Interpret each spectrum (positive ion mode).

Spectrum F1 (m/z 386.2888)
major, above 50% of base peak:
85.0285 [C4H5O2+] / 105.0697 [C8H9+] / 386.2896 [C21H40NO5+ precursor]
moderate, 15-50%:
229.1088
minor, below 15%:
81.0697 [C6H9+] / 83.0889 / 93.0701 [C7H9+] / 95.0863 [C7H11+] / 103.0565 / 106.0737 / 107.0845 / 109.1010 [C8H13+] / 111.0440 [C6H7O2+] / 119.0858 / 121.0629 / 121.0992 / 123.0800 [C8H11O+] / 123.1159 [C9H15+] / 125.0963 / 129.0523 / 144.1013 [C7H14NO2+] / 145.0508 / 145.1005 / 147.1165 / 156.0116 / 159.1153 / 163.1486 / 165.1648 / 173.0968 / 183.1164 / 183.1698 / 189.1615 / 230.1105 / 231.1236 [C11H19O5+] / 327.2153 / 369.2411
Result: Fragments are those of a acylcarnitine. Mass fits CAR 14:1;O, C21H39NO5, as [M+H]+. tR 5.4 min.

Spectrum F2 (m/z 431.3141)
major, above 50% of base peak:
413.3037 [C27H41O3+ (H2O lost)]
moderate, 15-50%:
145.1009 [C11H13+] / 367.2991 [C26H39O+ (CH2O2 + H2O lost)] / 414.3073
minor, below 15%:
105.0690 [C8H9+] / 107.0844 [C8H11+] / 109.0999 [C8H13+] / 113.0957 [C7H13O+] / 119.0859 [C9H11+] / 129.0546 [C6H9O3+] / 131.0849 [C10H11+] / 133.1019 [C10H13+] / 135.1176 [C10H15+] / 147.1155 [C11H15+] / 159.1159 [C12H15+] / 160.1203 / 161.1322 [C12H17+] / 171.1156 [C13H15+] / 173.1325 [C13H17+] / 185.1297 / 187.1482 [C14H19+] / 199.1461 / 201.1660 / 213.1631 [C16H21+] / 215.1792 [C16H23+] / 227.1784 [C17H23+] / 241.1942 [C18H25+] / 253.1940 [C19H25+] / 254.2003 / 255.2108 [C19H27+] / 305.2114 [C19H29O3+] / 317.2110 [C20H29O3+] / 319.2245 [C20H31O3+] / 368.3001 / 395.2927 [C27H39O2+ (2 H2O lost)] / 431.3126 [C27H43O4+ precursor]
Result: The ion is C27H43O4+. Class: Steroids and steroid derivatives. Estimated probability 1.00. tR 5.5 min.

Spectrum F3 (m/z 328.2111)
major, above 50% of base peak:
149.0583 [C9H9O2+]
moderate, 15-50%:
72.0820 / 95.0868 / 105.0340 [C7H5O+] / 105.0704 [C8H9+] / 107.0852 [C8H11+] / 118.0856 [C5H12NO2+] / 130.0508 [C5H8NO3+] / 133.1012 [C10H13+] / 147.1162 [C11H15+] / 165.1275 [C11H17O+] / 193.1216 [C12H17O2+] / 264.1931
minor, below 15%:
79.0576 / 81.0690 [C6H9+] / 84.0445 [C4H6NO+] / 91.0540 [C7H7+] / 93.0687 [C7H9+] / 95.0512 / 109.0627 / 109.1015 [C8H13+] / 119.0834 / 121.1008 [C9H13+] / 123.1159 [C9H15+] / 125.0977 / 135.1164 [C10H15+] / 137.0622 / 139.0756 [C8H11O2+] / 145.1010 [C11H13+] / 147.0425 [C9H7O2+] / 151.0753 [C9H11O2+] / 151.1125 [C10H15O+] / 159.1178 [C12H15+] / 161.1301 / 175.1108 [C12H15O+] / 265.2120
Result: The ion is C17H30NO5+. Estimated probability 0.99. tR 5.5 min.

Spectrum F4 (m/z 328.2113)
major, above 50% of base peak:
72.0813 [C4H10N+] / 130.0494 [C5H8NO3+] / 147.1161 [C11H15+] / 149.0590 [C9H9O2+]
moderate, 15-50%:
84.0453 [C4H6NO+] / 93.0690 [C7H9+] / 95.0501 [C6H7O+] / 95.0852 [C7H11+] / 105.0337 [C7H5O+] / 105.0685 [C8H9+] / 107.0847 [C8H11+] / 109.0639 [C7H9O+] / 118.0865 [C5H12NO2+] / 119.0850 [C9H11+] / 133.1004 [C10H13+] / 147.0757 / 165.1273 [C11H17O+] / 193.1206 [C12H17O2+]
minor, below 15%:
79.0555 / 81.0696 [C6H9+] / 83.0616 / 91.0543 [C7H7+] / 109.1011 [C8H13+] / 121.1031 / 123.0817 / 123.1157 [C9H15+] / 129.0663 / 134.1056 / 137.0616 / 141.0900 [C8H13O2+] / 145.1000 [C11H13+] / 148.1186 / 151.1106 [C10H15O+] / 175.1104 [C12H15O+] / 200.2002 [C12H26NO+] / 265.2133
Result: The ion is C17H30NO5+. Estimated probability 0.99. tR 5.5 min.

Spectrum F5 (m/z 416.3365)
major, above 50% of base peak:
85.0288 [C4H5O2+] / 416.3359 [C23H46NO5+ precursor]
moderate, 15-50%:
144.1005 [C7H14NO2+] / 339.2510 [C20H35O4+ (C3H11NO lost)]
minor, below 15%:
109.1004 [C8H13+] / 121.0644 / 121.1005 / 123.1159 [C9H15+] / 125.1358 / 130.0648 / 135.1150 / 149.1318 [C11H17+] / 153.1251 / 188.0717 / 197.0130 / 215.0247 / 219.2086 [C16H27+] / 237.2210 [C16H29O+] / 245.0672 / 269.1761 / 340.2530 / 369.1933 / 414.2843 / 414.3254
Result: Fragments are those of a acylcarnitine. Mass fits CAR 16:0;O, C23H45NO5, as [M+H]+. tR 5.6 min.

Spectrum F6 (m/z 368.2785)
major, above 50% of base peak:
85.0285 [C4H5O2+] / 368.2786 [C21H38NO4+ precursor]
moderate, 15-50%:
144.1012 [C7H14NO2+]
minor, below 15%:
81.0705 [C6H9+] / 86.0323 / 91.0548 / 93.0692 / 95.0859 [C7H11+] / 97.0638 / 105.0698 [C8H9+] / 107.0855 [C8H11+] / 109.1006 [C8H13+] / 119.0865 / 123.1166 [C9H15+] / 129.0798 / 133.1006 [C10H13+] / 135.1151 / 137.0951 / 145.1014 / 151.1095 / 157.0500 / 163.1469 / 189.1629 [C14H21+] / 207.1769 / 309.2114 / 366.1393
Result: The ion is C21H38NO4+. Estimated probability 1.00. tR 5.7 min.

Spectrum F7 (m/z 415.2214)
major, above 50% of base peak:
188.0697 [C11H10NO2+]
moderate, 15-50%:
130.0647 [C9H8N+] / 146.0596 [C9H8NO+] / 159.0905 [C10H11N2+] / 351.2048 [C22H27N2O2+ (CH2O2 + H2O lost)]
minor, below 15%:
97.1015 / 109.0644 / 118.0637 [C8H8N+] / 119.0855 [C9H11+] / 120.0886 / 123.1155 / 131.0684 / 132.0791 / 133.1025 / 135.1168 / 144.0798 [C10H10N+] / 149.0558 / 160.0965 / 170.0597 [C11H8NO+] / 189.0743 / 193.1214 [C12H17O2+] / 205.0950 / 217.0732 / 245.0654 / 255.2084 / 285.0800 / 352.2177 / 413.2286 / 413.2885
Result: Likely formula C23H30N2O5 ([M+H]+, ion C23H31N2O5+). Class: Carboxylic acids and derivatives. Estimated probability 0.96. tR 5.7 min.

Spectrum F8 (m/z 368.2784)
major, above 50% of base peak:
85.0288 [C4H5O2+] / 152.9940 / 180.9888
moderate, 15-50%:
134.9834 / 144.1017 [C7H14NO2+] / 162.9784 / 368.2754 [C21H38NO4+ precursor]
minor, below 15%:
83.0862 [C6H11+] / 86.0308 / 93.0713 / 105.0321 [C7H5O+] / 109.1008 [C8H13+] / 111.0808 [C7H11O+] / 133.1023 / 135.1150 / 137.0605 [C8H9O2+] / 147.1164 [C11H15+] / 149.0565 / 161.1324 [C12H17+] / 163.1145 / 179.1047 / 181.9922 / 199.0009 / 211.0938 / 227.1242 / 309.2060 [C18H29O4+ (C3H9N lost)] / 366.1342
Result: acylcarnitine; CAR 14:2; C21H37NO4; [M+H]+. Double-bond position and branching are not determined. tR 5.8 min.

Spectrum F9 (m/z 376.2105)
major, above 50% of base peak:
120.0800 [C8H10N+]
moderate, 15-50%:
166.0851 [C9H12NO2+]
minor, below 15%:
83.0850 / 91.0537 [C7H7+] / 93.0701 / 95.0883 / 103.0532 [C8H7+] / 105.0338 [C7H5O+] / 105.0695 [C8H9+] / 107.0473 / 107.0854 / 109.1007 / 119.0829 / 121.0291 [C7H5O2+] / 121.0652 / 121.0840 / 123.0802 / 131.0478 [C9H7O+] / 133.1028 / 137.0608 / 137.0984 / 146.0602 [C9H8NO+] / 147.1160 [C11H15+] / 149.0592 [C9H9O2+] / 149.0953 / 150.0642 / 163.0777 / 165.1276 [C11H17O+] / 175.1110 / 179.0697 / 193.1201 / 201.1477 [C11H21O3+] / 227.1202 / 231.1238 / 294.1834 / 312.1940 [C20H26NO2+ (CH2O2 + H2O lost)]
Result: Likely formula C21H29NO5 ([M+H]+, ion C21H30NO5+). Class: Carboxylic acids and derivatives. Estimated probability 0.93. tR 5.8 min.

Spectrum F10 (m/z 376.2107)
major, above 50% of base peak:
120.0803 [C8H10N+]
moderate, 15-50%:
166.0853 [C9H12NO2+]
minor, below 15%:
103.0542 [C8H7+] / 105.0325 / 105.0695 / 109.0646 / 121.0289 / 121.0838 / 131.0480 [C9H7O+] / 133.1001 / 137.0608 / 147.1168 / 149.0593 [C9H9O2+] / 163.0776 / 165.1272 / 167.0892 / 179.0701 / 193.1231 [C12H17O2+] / 201.1462 / 312.1906
Result: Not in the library, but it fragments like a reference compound (CCCCCCCCCC(=O)N=C(Cc1ccccc1)C(=O)O) offset by +58.0055 = +C2H2O2. 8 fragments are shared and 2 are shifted. That gives C21H29NO5 ([M+H]+). Treat the relationship as a lead only. tR 5.8 min.

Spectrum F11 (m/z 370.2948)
major, above 50% of base peak:
85.0290 [C4H5O2+] / 370.2935 [C21H40NO4+ precursor]
moderate, 15-50%:
144.1018 [C7H14NO2+] / 311.2236
minor, below 15%:
95.0829 / 105.0334 [C7H5O+] / 105.0681 / 123.0798 [C8H11O+] / 125.0943 / 159.1201 / 209.1878 / 283.1588 / 368.2778
Result: CAR 14:1, C21H39NO4, [M+H]+; acylcarnitine by its class-specific fragments. tR 6.0 min.

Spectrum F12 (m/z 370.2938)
major, above 50% of base peak:
85.0284 [C4H5O2+] / 370.2939 [C21H40NO4+ precursor]
minor, below 15%:
93.0654 / 107.0856 [C8H11+] / 109.0636 [C7H9O+] / 121.1008 [C9H13+] / 139.1102 [C9H15O+] / 144.1023 [C7H14NO2+] / 149.0598 [C9H9O2+] / 163.0756 [C10H11O2+] / 165.1271 [C11H17O+] / 191.1813 / 209.1896 [C14H25O+] / 311.2206 [C18H31O4+ (C3H9N lost)] / 312.2191
Result: CAR 14:1, C21H39NO4, [M+H]+; acylcarnitine by its class-specific fragments. tR 6.0 min.

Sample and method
Source: Homo sapiens
MS platform: maXis
Preparation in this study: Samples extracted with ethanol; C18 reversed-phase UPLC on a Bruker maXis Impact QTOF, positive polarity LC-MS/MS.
Clinical group: healthy late preterm infant
Method: C18 RP-UPLC maXis Impact positive mode
Material: feces
Keywords: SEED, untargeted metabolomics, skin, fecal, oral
